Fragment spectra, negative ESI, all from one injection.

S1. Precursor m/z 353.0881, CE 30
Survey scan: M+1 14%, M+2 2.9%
vs (> 70 %): 135.0446 [C8H7O2-], 191.0559 [C7H11O6-]
s (30–70 %): 173.0448 [C7H9O5-], 179.0357 [C9H7O4-]
m (10–30 %): 134.0373 [C8H6O2-•]
w (≤ 10 %): 111.0444 [C6H7O2-], 127.0395 [C6H7O3-], 137.0235 [C7H5O3-], 161.0252 [C9H5O3-], 179.1998
The ion is C16H17O9-. Likely class: Cinnamic acids and derivatives. Confidence 1.00. Retention 124 s.

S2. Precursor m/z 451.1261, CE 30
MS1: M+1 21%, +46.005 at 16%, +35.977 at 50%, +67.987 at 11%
vs (> 70 %): 289.0719 [C15H13O6-]
s (30–70 %): 165.0180, 203.0713 [C12H11O3-], 245.0809 [C14H13O4-]
m (10–30 %): 125.0232
C21H23O11-; most likely C21H24O11 as [M-H]-. No structure assigned. Likely class: Flavonoids. Confidence 0.90. Retention 125 s.
Ranked candidates for C21H24O11 [M-H]-: Catechin 7-O-glucopyranoside, OCC1OC(Oc2cc(O)c3c(c2)OC(c2ccc(O)c(O)c2)C(O)C3)C(O)C(O)C1O: 0.21 | Catechin-5-O-glucoside, OCC1OC(Oc2cc(O)cc3c2CC(O)C(c2ccc(O)c(O)c2)O3)C(O)C(O)C1O: 0.08 | Catechin 4'-O-glucopyranoside, OCC1OC(Oc2ccc(C3Oc4cc(O)cc(O)c4CC3O)cc2O)C(O)C(O)C1O: 0.06 | Catechin 3'-glucoside, OCC1OC(Oc2cc(C3Oc4cc(O)cc(O)c4CC3O)ccc2O)C(O)C(O)C1O: 0.04 | OCC1OC(Oc2cc(O)c3c(c2)OC(c2cc(O)cc(O)c2)C(O)C3)C(O)C(O)C1O: 0.03 | other: 0.58

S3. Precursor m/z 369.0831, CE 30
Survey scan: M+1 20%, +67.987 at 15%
vs (> 70 %): 207.0510 [C7H11O7-]
w (≤ 10 %): 101.0247, 109.0297, 127.0401, 129.0185 [C5H5O4-], 135.0447, 143.0352, 147.0282, 189.0411, 191.0566, 207.1261, 207.1383, 207.1482, 207.1567
C16H17O10-; most likely C16H18O10 as [M-H]-. No structure assigned. Confidence 1.00. Retention 129 s.
Ranked candidates for C16H18O10 [M-H]-: O=C(C=Cc1ccc(O)c(O)c1)OC1CC(O)(C(=O)O)C(O)C(O)C1O: 0.13 | O=C(C=Cc1ccc(O)c(O)c1)OC1C(O)C(O)CC(O)(C(=O)O)C1O (in silico): 0.06 | other: 0.81

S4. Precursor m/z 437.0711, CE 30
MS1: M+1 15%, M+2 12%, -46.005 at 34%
vs (> 70 %): 391.0650 [C16H16NaO10-]
m (10–30 %): 135.0447 [C8H7O2-], 157.0263 [C8H6NaO2-], 161.0253, 179.0349 [C9H7O4-], 201.0159 [C9H6NaO4-], 207.0527
The ion is C17H18NaO12-. Another ion of the same compound would help confirm this. Confidence 0.96. Retention 132 s.

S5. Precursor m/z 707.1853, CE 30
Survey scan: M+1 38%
vs (> 70 %): 173.0466, 191.0564 [C7H11O6-], 353.0889 [C16H17O9-], 707.1815 [precursor]
s (30–70 %): 179.0360
m (10–30 %): 515.1169 [C25H23O12-]
The ion is C32H35O18-. Likely class: Organooxygen compounds. Confidence 0.99. Retention 135 s.

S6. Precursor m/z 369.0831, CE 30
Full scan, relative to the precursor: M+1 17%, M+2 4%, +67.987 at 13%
vs (> 70 %): 207.0510 [C7H11O7-]
w (≤ 10 %): 109.0286, 125.0248, 127.0393, 129.0188 [C5H5O4-], 135.0443, 179.0343, 189.0406, 207.1360, 207.1473, 207.1571
C16H17O10-; most likely C16H18O10 as [M-H]-. No structure assigned. Confidence 1.00. Retention 139 s.
Ranked candidates for C16H18O10 [M-H]-: O=C(C=Cc1ccc(O)c(O)c1)OC1CC(O)(C(=O)O)C(O)C(O)C1O: 0.13 | O=C(C=Cc1ccc(O)c(O)c1)OC1C(O)C(O)CC(O)(C(=O)O)C1O (in silico): 0.06 | other: 0.81

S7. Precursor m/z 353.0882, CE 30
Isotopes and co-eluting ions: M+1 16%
vs (> 70 %): 135.0452 [C8H7O2-]
s (30–70 %): 173.0453 [C7H9O5-], 191.0562 [C7H11O6-]
m (10–30 %): 179.0341 [C9H7O4-]
w (≤ 10 %): 111.0444 [C6H7O2-], 137.0225
The ion is C16H17O9-. Likely class: Organooxygen compounds. Confidence 1.00. Retention 145 s.

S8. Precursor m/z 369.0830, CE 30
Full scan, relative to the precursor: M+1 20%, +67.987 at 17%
vs (> 70 %): 207.0508 [C7H11O7-]
w (≤ 10 %): 109.0289 [C6H5O2-], 127.0393, 129.0179, 135.0434, 207.1665
C16H17O10-; most likely C16H18O10 as [M-H]-. No structure assigned. Confidence 1.00. Retention 149 s.
Ranked candidates for C16H18O10 [M-H]-: O=C(C=Cc1ccc(O)c(O)c1)OC1CC(O)(C(=O)O)C(O)C(O)C1O: 0.13 | O=C(C=Cc1ccc(O)c(O)c1)OC1C(O)C(O)CC(O)(C(=O)O)C1O (in silico): 0.06 | other: 0.81

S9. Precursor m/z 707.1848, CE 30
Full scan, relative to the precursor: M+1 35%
vs (> 70 %): 191.0557 [C7H11O6-]
s (30–70 %): 353.0860 [C16H17O9-]
m (10–30 %): 173.0477, 179.0346 [C9H7O4-]
The ion is C32H35O18-. Likely class: Organooxygen compounds. Confidence 0.99. Retention 172 s.
Ranked candidates for C16H18O9 [2M-H]-: Chlorogenic Acid, O=C(C=Cc1ccc(O)c(O)c1)OC1CC(O)(C(=O)O)CC(O)C1O: 0.30 | 1-Caffeoylquinic acid, O=C(C=Cc1ccc(O)c(O)c1)OC1(C(=O)O)CC(O)C(O)C(O)C1: 0.27 | Cryptochlorogenic acid, O=C(C=Cc1ccc(O)c(O)c1)OC1C(O)CC(O)(C(=O)O)CC1O: 0.10 | O=C(C=Cc1ccc(O)c(O)c1)OC1CC(O)CC(O)(C(=O)O)C1O: 0.04 | other: 0.29

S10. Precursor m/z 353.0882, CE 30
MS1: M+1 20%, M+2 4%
vs (> 70 %): 191.0559 [C7H11O6- quinate]
m (10–30 %): 135.0447 [C8H7O2- (piece *C=Cc1ccc(O)c(O)c1)]
w (≤ 10 %): 111.0447 [C6H7O2-], 127.0395 [C6H7O3-], 134.0361, 161.0239 [C9H5O3- (piece *C(=O)C=Cc1ccc(O)c(O)c1)], 171.0296 [C7H7O5-], 173.0451 [C7H9O5- (piece *C1CC(O)(C(=O)O)CC(O)C1O)], 179.0349, 191.1550
Chlorogenic Acid, C16H18O9, [M-H]-, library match (level 2). SMILES C1(OC(=O)C=Cc2ccc(O)c(O)c2)CC(O)(C(=O)O)CC(O)C1O Stereochemistry is not determined. (Organooxygen compounds). Retention 176 s.

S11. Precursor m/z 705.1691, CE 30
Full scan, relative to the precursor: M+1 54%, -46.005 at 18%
vs (> 70 %): 191.0555 [C7H11O6-], 351.0735 [C16H15O9-]
s (30–70 %): 173.0462 [C7H9O5-], 177.0194 [C9H5O4-], 215.0582
m (10–30 %): 179.0359, 307.0809 [C15H15O7-], 353.0890 [C16H17O9-]
The ion is C32H33O18-. Likely class: Organooxygen compounds. Confidence 0.98. Retention 179 s.

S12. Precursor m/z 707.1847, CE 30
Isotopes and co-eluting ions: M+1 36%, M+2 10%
vs (> 70 %): 191.0560 [C7H11O6-]
s (30–70 %): 353.0883 [C16H17O9-]
m (10–30 %): 173.0453 [C7H9O5-], 179.0347 [C9H7O4-]
w (≤ 10 %): 135.0450, 191.1530, 353.1997
The ion is C32H35O18-. Confidence 1.00. Retention 182 s.

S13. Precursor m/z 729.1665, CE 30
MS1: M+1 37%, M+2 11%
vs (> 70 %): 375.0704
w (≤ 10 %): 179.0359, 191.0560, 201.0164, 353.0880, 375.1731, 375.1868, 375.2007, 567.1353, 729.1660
The ion is C32H34NaO18-. Another ion of the same compound would help confirm this. Confidence 0.98. Retention 182 s.

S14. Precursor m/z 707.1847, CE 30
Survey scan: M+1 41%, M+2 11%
vs (> 70 %): 191.0561 [C7H11O6-]
s (30–70 %): 353.0883 [C16H17O9-]
m (10–30 %): 173.0453 [C7H9O5-], 179.0348 [C9H7O4-]
w (≤ 10 %): 135.0446, 191.1528, 353.2202
The ion is C32H35O18-. Confidence 1.00. Retention 193 s.

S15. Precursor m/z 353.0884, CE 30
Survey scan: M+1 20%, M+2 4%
vs (> 70 %): 191.0560 [C7H11O6- quinate]
m (10–30 %): 135.0448 [C8H7O2- (piece *C=Cc1ccc(O)c(O)c1)], 173.0455 [C7H9O5- (piece *C1CC(O)(C(=O)O)CC(O)C1O)]
w (≤ 10 %): 109.0291 [C6H5O2- (piece *c1ccc(O)c(O)c1)], 111.0448 [C6H7O2-], 127.0395 [C6H7O3-], 133.0288 [C8H5O2- (piece *C=Cc1ccc(O)c(O)c1)], 134.0367, 137.0240, 161.0242 [C9H5O3- (piece *C(=O)C=Cc1ccc(O)c(O)c1)], 171.0302 [C7H7O5-], 179.0345, 191.1532
Putatively Chlorogenic Acid (C16H18O9, [M-H]-): O=C(C=Cc1ccc(O)c(O)c1)OC1CC(O)(C(=O)O)CC(O)C1O. Class: Organooxygen compounds. Retention 196 s.

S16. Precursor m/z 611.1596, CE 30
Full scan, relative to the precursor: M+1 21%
vs (> 70 %): 371.0787 [C19H15O8-], 401.0877 [C20H17O9-]
s (30–70 %): 431.1009
m (10–30 %): 265.0355 [C12H9O7-], 443.0991 [C22H19O10-], 491.1155
w (≤ 10 %): 283.0247
C27H31O16-; most likely C27H32O16 as [M-H]-. No structure assigned. Confidence 0.95. Retention 199 s.
Ranked candidates for C27H32O16 [M-H]-: Hydroxysafflor Yellow A, O=C1C(=C(O)C=Cc2ccc(O)cc2)C(O)=C(C2OC(CO)C(O)C(O)C2O)C(=O)C1(O)C1OC(CO)C(O)C(O)C1O: 0.05 | O=C(CC(=O)c1c(O)c(C2OC(CO)C(O)C(O)C2O)c(O)c(C2OC(CO)C(O)C(O)C2O)c1O)c1ccc(O)cc1: 0.04 | O=C1CC(O)(c2ccc(O)cc2)Oc2c1c(O)c(C1OC(CO)C(O)C(O)C1O)c(O)c2C1OC(CO)C(O)C(O)C1O: 0.04 | O=C1CC(c2ccc(O)c(O)c2)Oc2c1c(O)c(C1OC(CO)C(O)C(O)C1O)c(O)c2C1OC(CO)C(O)C(O)C1O (in silico): 0.03 | other: 0.84

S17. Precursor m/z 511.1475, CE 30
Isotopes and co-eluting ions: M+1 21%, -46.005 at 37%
vs (> 70 %): 303.0879 [C16H15O6-]
m (10–30 %): 327.0875 [C18H15O6-]
w (≤ 10 %): 123.0448, 137.0232, 217.0876 [C13H13O3-], 219.0638, 244.0736, 285.0769 [C16H13O5-], 303.1828
The ion is C23H27O13-. Likely class: Flavonoids. Confidence 1.00. Retention 199 s.

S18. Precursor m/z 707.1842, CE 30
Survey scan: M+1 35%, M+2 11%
vs (> 70 %): 191.0558 [C7H11O6-]
s (30–70 %): 353.0880 [C16H17O9-]
m (10–30 %): 173.0453 [C7H9O5-], 179.0349 [C9H7O4-]
w (≤ 10 %): 135.0450, 155.0346, 161.0241, 191.1441 [C13H19O-], 353.2051
The ion is C32H35O18-. Confidence 1.00. Retention 203 s.

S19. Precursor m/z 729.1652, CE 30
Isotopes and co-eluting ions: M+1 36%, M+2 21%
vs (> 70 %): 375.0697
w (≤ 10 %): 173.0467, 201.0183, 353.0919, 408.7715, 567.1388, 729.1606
The ion is C32H34NaO18-. Another ion of the same compound would help confirm this. Confidence 0.98. Retention 203 s.

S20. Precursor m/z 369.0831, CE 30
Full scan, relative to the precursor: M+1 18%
vs (> 70 %): 207.0514 [C7H11O7-]
w (≤ 10 %): 109.0290 [C6H5O2-], 127.0383, 129.0198 [C5H5O4-], 133.1121, 149.1271
C16H17O10-; most likely C16H18O10 as [M-H]-. No structure assigned. Confidence 1.00. Retention 205 s.
Ranked candidates for C16H18O10 [M-H]-: O=C(C=Cc1ccc(O)c(O)c1)OC1CC(O)(C(=O)O)C(O)C(O)C1O: 0.12 | O=C(C=Cc1ccc(O)c(O)c1)OC1C(O)C(O)CC(O)(C(=O)O)C1O (in silico): 0.06 | other: 0.82

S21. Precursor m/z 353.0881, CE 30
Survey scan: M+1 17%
vs (> 70 %): 191.0559 [C7H11O6- quinate]
m (10–30 %): 135.0448 [C8H7O2- (piece *C=Cc1ccc(O)c(O)c1)]
w (≤ 10 %): 111.0450 [C6H7O2-], 127.0396 [C6H7O3-], 133.0295 [C8H5O2- (piece *C=Cc1ccc(O)c(O)c1)], 134.0365, 137.0235, 161.0235 [C9H5O3- (piece *C(=O)C=Cc1ccc(O)c(O)c1)], 171.0297 [C7H7O5-], 173.0452 [C7H9O5- (piece *C1CC(O)(C(=O)O)CC(O)C1O)], 179.0347, 191.1372, 191.1500
[M-H]-, C16H18O9, O=C(C=Cc1ccc(O)c(O)c1)OC1CC(O)(C(=O)O)CC(O)C1O, Chlorogenic Acid [level 2] Isomers are not excluded. Compound class: Organic oxygen compounds / Organooxygen compounds. Retention 207 s.

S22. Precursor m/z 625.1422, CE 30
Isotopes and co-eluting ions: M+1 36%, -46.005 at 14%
vs (> 70 %): 462.0811 [C21H18O12-•], 463.0892 [C21H19O12-], 625.1419 [precursor]
s (30–70 %): 299.0198, 301.0344 [C15H9O7-]
m (10–30 %): 343.0458 [C17H11O8-]
w (≤ 10 %): 461.9802
The ion is C27H29O17-. Likely class: Flavonoids. Confidence 1.00. Retention 209 s.

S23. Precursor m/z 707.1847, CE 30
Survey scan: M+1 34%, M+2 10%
vs (> 70 %): 191.0558 [C7H11O6-]
s (30–70 %): 353.0881 [C16H17O9-]
w (≤ 10 %): 161.0248, 191.1397, 191.1498, 353.1945, 353.2124
The ion is C32H35O18-. Likely class: Organooxygen compounds. Confidence 1.00. Retention 213 s.

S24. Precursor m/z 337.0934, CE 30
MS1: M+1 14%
vs (> 70 %): 191.0565 [C7H11O6-]
s (30–70 %): 119.0497 [C8H7O-], 173.0454 [C7H9O5-]
m (10–30 %): 163.0389 [C9H7O3-]
w (≤ 10 %): 109.0300 [C6H5O2-], 111.0434, 155.0327
The ion is C16H17O8-. Likely class: Organooxygen compounds. Confidence 1.00. Retention 214 s.

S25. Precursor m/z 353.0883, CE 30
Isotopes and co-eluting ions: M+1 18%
vs (> 70 %): 191.0560 [C7H11O6- quinate]
w (≤ 10 %): 127.0397 [C6H7O3-], 133.0290 [C8H5O2- (piece *C=Cc1ccc(O)c(O)c1)], 135.0443 [C8H7O2- (piece *C=Cc1ccc(O)c(O)c1)], 161.0245 [C9H5O3- (piece *C(=O)C=Cc1ccc(O)c(O)c1)], 171.0294 [C7H7O5-], 173.0455 [C7H9O5- (piece *C1CC(O)(C(=O)O)CC(O)C1O)], 191.1389, 191.1497
[M-H]- of Chlorogenic Acid (C16H18O9); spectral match. C1(OC(=O)C=Cc2ccc(O)c(O)c2)CC(O)(C(=O)O)CC(O)C1O. Belongs to Organic oxygen compounds / Organooxygen compounds. Retention 217 s.

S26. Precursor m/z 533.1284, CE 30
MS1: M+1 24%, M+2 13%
vs (> 70 %): 135.0448 [C8H7O2-], 173.0453 [C7H9O5-]
s (30–70 %): 179.0350 [C9H7O4-], 191.0557 [C7H11O6-], 341.0578, 371.1000
m (10–30 %): 161.0235 [C9H5O3-], 197.0453 [C9H9O5-], 230.0172, 335.0776 [C16H15O8-], 339.0533, 340.0565 [C18H12O7-•], 353.0878 [C16H17O9-]
w (≤ 10 %): 231.0205
Tentative composition C25H25O13-. Another ion of the same compound would help confirm this. Confidence 0.86. Retention 218 s.

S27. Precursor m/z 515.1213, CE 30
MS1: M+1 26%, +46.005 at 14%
vs (> 70 %): 161.0243 [C9H5O3-], 191.0556 [C7H11O6-]
s (30–70 %): 179.0347 [C9H7O4-]
m (10–30 %): 133.0281, 135.0458 [C8H7O2-], 173.0456 [C7H9O5-], 281.0454 [C16H9O5-], 297.0764 [C17H13O5-], 323.0584, 323.0776 [C15H15O8-], 471.1578, 515.1260
Isochlorogenic acid A, O=C(C=Cc1ccc(O)c(O)c1)OC1CC(O)(C(=O)O)CC(OC(=O)C=Cc2ccc(O)c(O)c2)C1O or a close isomer (C25H24O12, [M-H]-). Likely class: Organooxygen compounds. Confidence 0.99. Retention 220 s.
Ranked candidates for C25H24O12 [M-H]-: Cynarin, O=C(C=Cc1ccc(O)c(O)c1)OC1CC(OC(=O)C=Cc2ccc(O)c(O)c2)(C(=O)O)CC(O)C1O: 0.30 | 3,4-di-O-caffeoylquinic acid, O=C(C=Cc1ccc(O)c(O)c1)OC1CC(O)(C(=O)O)CC(O)C1OC(=O)C=Cc1ccc(O)c(O)c1: 0.20 | Isochlorogenic acid A, O=C(C=Cc1ccc(O)c(O)c1)OC1CC(O)(C(=O)O)CC(OC(=O)C=Cc2ccc(O)c(O)c2)C1O: 0.19 | 1,4-Dicaffeoylquinic acid, O=C(C=Cc1ccc(O)c(O)c1)OC1C(O)CC(OC(=O)C=Cc2ccc(O)c(O)c2)(C(=O)O)CC1O: 0.10 | O=C(C=Cc1ccc(O)c(O)c1)OC1CC(O)(C(=O)O)CC(O)C1OC(=O)C=Cc1cccc(O)c1O: 0.04 | other: 0.17

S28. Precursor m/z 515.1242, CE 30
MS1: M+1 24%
vs (> 70 %): 161.0239 [C9H5O3-], 191.0565 [C7H11O6-]
s (30–70 %): 179.0342 [C9H7O4-]
m (10–30 %): 135.0450 [C8H7O2-], 173.0461 [C7H9O5-], 281.0443 [C16H9O5-], 297.0785, 323.0592, 341.0630, 353.0866 [C16H17O9-], 471.1537, 515.1247 [precursor]
w (≤ 10 %): 133.0279, 213.0219
The ion is C25H23O12-. Likely class: Organooxygen compounds. Confidence 0.99. Retention 220 s.

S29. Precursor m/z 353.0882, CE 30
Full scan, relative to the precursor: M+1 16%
vs (> 70 %): 135.0448 [C8H7O2-], 191.0556 [C7H11O6-]
s (30–70 %): 179.0350 [C9H7O4-]
w (≤ 10 %): 127.0384, 134.0358, 155.0334, 161.0238 [C9H5O3-], 173.0443 [C7H9O5-]
[M-H]- of Chlorogenic Acid (C16H18O9); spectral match. O=C(C=Cc1ccc(O)c(O)c1)OC1CC(O)(C(=O)O)CC(O)C1O Ambiguous: Cryptochlorogenic acid (O=C(C=Cc1ccc(O)c(O)c1)OC1C(O)CC(O)(C(=O)O)CC1O) fits too. Belongs to Organooxygen compounds. Retention 227 s.

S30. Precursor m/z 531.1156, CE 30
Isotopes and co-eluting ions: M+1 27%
vs (> 70 %): 207.0512 [C7H11O7-]
s (30–70 %): 179.0354 [C9H7O4-], 189.0406 [C7H9O6-], 339.0514 [C18H11O7-], 369.0825 [C16H17O10-]
m (10–30 %): 191.0557 [C7H11O6-], 229.0146, 295.0608 [C17H11O5-], 515.1205
w (≤ 10 %): 109.0289 [C6H5O2-], 127.0393 [C6H7O3-], 135.0448 [C8H7O2-], 185.0248, 516.1189
The ion is C25H23O13-. Confidence 1.00. Retention 230 s.

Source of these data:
Sample origin: Ipomoea batatas
Instrument: Shimadzu LCMS-9030
Study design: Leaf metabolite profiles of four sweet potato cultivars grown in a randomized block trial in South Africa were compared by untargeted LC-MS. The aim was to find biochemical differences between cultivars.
Method: reversed-phase C18, negative mode, Shimadzu LCMS-9030 qTOF
Strain: Bellevue
Extract: 80% methanol
Material: leaves
Sample: number: 2
Project: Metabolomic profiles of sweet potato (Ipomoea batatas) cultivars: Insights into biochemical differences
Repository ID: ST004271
